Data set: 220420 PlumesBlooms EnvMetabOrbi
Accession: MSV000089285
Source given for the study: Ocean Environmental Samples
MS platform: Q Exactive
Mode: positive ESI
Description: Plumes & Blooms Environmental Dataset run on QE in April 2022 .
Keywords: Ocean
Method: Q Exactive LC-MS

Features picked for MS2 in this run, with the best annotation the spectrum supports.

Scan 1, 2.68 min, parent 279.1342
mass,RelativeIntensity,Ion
279.1358,100,C14H19N2O4+ (precursor)
261.1238,24,C14H17N2O3+ (loss of H2O)
247.1082,10,C13H15N2O3+ (loss of CH4O)
262.1077,5,C14H16NO4+ (loss of NH3)
219.1142,5,
233.1299,5,
149.0235,5,C8H5O3+
147.0917,5,C9H11N2+
261.1599,4,
234.1123,3,C13H16NO3+ (loss of CH3NO)
261.0874,3,
235.1440,3,C13H19N2O2+ (loss of CO2)
229.0973,3,C13H13N2O2+ (loss of CH6O2)
216.1028,3,C13H14NO2+ (loss of CH5NO2)
243.1145,2,
244.0966,2,C14H14NO3+ (loss of H2O + NH3)
247.1441,2,
124.0759,2,C7H10NO+
205.0994,2,
190.1233,2,C12H16NO+ (loss of C2H3NO3)
201.1035,2,
218.1186,1,C13H16NO2+ (loss of CH3NO2)
174.0915,1,C11H12NO+
202.0859,1,C12H12NO2+ (loss of C2H7NO2)
176.1077,1,C11H14NO+
188.1079,1,C12H14NO+ (loss of C2H5NO3)
110.0603,1,C6H8NO+
235.1086,1,C12H15N2O3+ (loss of C2H4O)
ID: Composition C14H19N2O4+; not identified further.

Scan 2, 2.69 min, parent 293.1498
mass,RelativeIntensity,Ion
293.1510,100,C15H21N2O4+ (precursor)
275.1393,18,C15H19N2O3+ (loss of H2O)
275.1040,7,
261.1242,7,C14H17N2O3+ (loss of CH4O)
231.1494,4,C14H19N2O+ (loss of CH2O3)
247.1443,4,C14H19N2O2+ (loss of CH2O2)
243.1130,3,C14H15N2O2+ (loss of CH6O2)
247.1077,3,C13H15N2O3+ (loss of C2H6O)
233.0941,3,
276.1241,3,C15H18NO4+ (loss of NH3)
233.1290,3,C13H17N2O2+ (loss of C2H4O2)
231.1144,2,
249.1606,2,C14H21N2O2+ (loss of CO2)
261.0878,2,
136.0757,2,C8H10NO+
265.1544,2,C14H21N2O3+ (loss of CO)
248.1286,1,C14H18NO3+ (loss of CH3NO)
258.1134,1,C15H16NO3+ (loss of H2O + NH3)
164.0734,1,
257.1295,1,C15H17N2O2+ (loss of 2 H2O)
85.0285,1,C4H5O2+
124.0756,1,C7H10NO+
205.0983,1,C11H13N2O2+ (loss of C4H8O2)
215.0837,1,
249.1232,1,C13H17N2O3+ (loss of C2H4O)
276.0881,1,
104.0530,1,
219.1142,1,
ID: Composition C15H21N2O4+; not identified further.

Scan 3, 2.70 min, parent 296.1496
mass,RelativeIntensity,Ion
296.1501,100,C15H22NO5+ (precursor)
250.1443,23,C14H20NO3+ (loss of CH2O2)
165.0912,15,C10H13O2+
149.0963,13,C10H13O+
279.1339,12,
278.1400,10,
278.1033,10,
191.1067,9,C12H15O2+
208.1334,9,C12H18NO2+ (loss of C3H4O3)
278.1754,9,
238.1078,8,C12H16NO4+ (loss of C3H6O)
192.1018,8,C11H14NO2+
125.0234,8,C6H5O3+
169.0496,6,C8H9O4+
139.0391,6,C7H7O3+
115.0390,6,C5H7O3+
229.0711,5,
190.1225,5,C12H16NO+
222.1484,5,C13H20NO2+ (loss of C2H2O3)
232.0970,5,C13H14NO3+ (loss of C2H8O2)
132.0809,5,C9H10N+
232.1327,5,C14H18NO2+ (loss of CH2O2 + H2O)
99.0440,4,C5H7O2+
250.1057,4,
178.0864,4,C10H12NO2+
264.0874,4,
254.1381,4,C13H20NO4+ (loss of C2H2O)
105.0700,4,C8H9+
ID: C15H22NO5+; most likely C15H21NO5 as [M+H]+. No structure assigned.
